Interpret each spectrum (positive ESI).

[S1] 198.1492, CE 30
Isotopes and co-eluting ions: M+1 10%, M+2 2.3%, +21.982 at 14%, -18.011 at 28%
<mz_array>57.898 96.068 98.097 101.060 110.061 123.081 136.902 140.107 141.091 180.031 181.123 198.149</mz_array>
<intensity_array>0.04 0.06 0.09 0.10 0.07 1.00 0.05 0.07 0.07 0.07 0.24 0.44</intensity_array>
<ann>"" "" "C6H12N+" "C5H9O2+ (loss of C6H11N)" "C6H8NO+ (loss of C5H12O)" "C8H11O+ (loss of C3H9NO)" "" "C8H14NO+ (loss of C3H6O)" "C8H13O2+ (loss of C3H7N)" "" "C11H17O2+ (loss of NH3)" "precursor"</ann>
-> Ion formula C11H20NO2+; adduct and structure open. Estimated probability 1.00. Observed at 286 s.

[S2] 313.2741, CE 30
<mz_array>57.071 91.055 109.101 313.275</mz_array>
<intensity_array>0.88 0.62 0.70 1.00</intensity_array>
<ann>"C4H9+" "C7H7+" "C8H13+" "precursor"</ann>
-> Ion formula C19H37O3+; adduct and structure open. Estimated probability 0.97. Observed at 287 s.
Chance of each structure for C19H36O3 [M+H]+: Methyl-11-Ketostearat, CCCCCCCC(=O)CCCCCCCCCC(=O)OC, p=14% | Methyl 5-oxooctadecanoate, CCCCCCCCCCCCCC(=O)CCCC(=O)OC, p=5% | methyl 4-ketostearate, CCCCCCCCCCCCCCC(=O)CCC(=O)OC, p=3% | not listed, p=78%

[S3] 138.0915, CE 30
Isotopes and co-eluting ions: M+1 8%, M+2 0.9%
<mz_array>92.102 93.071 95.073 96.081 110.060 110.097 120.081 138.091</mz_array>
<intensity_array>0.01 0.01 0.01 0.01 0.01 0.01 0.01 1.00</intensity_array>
<ann>"" "C7H9+ (loss of CH3NO)" "" "C6H10N+ (loss of C2H2O)" "C6H8NO+ (loss of C2H4)" "C7H12N+ (loss of CO)" "C8H10N+ (loss of H2O)" "precursor"</ann>
-> Ion formula C8H12NO+; adduct and structure open. Estimated probability 1.00. Observed at 287 s.

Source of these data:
Species: Homo sapiens
Instrument: Thermo Q Exactive Orbitrap
Sample metadata: strain: A375; extract: methanol; method: positive ion mode, C18 reversed phase; material: melanoma cells; chromatography: Reversed phase; Phenomenex Kinetex C18 (30 x 2.1mm,1.7 um)
Dataset: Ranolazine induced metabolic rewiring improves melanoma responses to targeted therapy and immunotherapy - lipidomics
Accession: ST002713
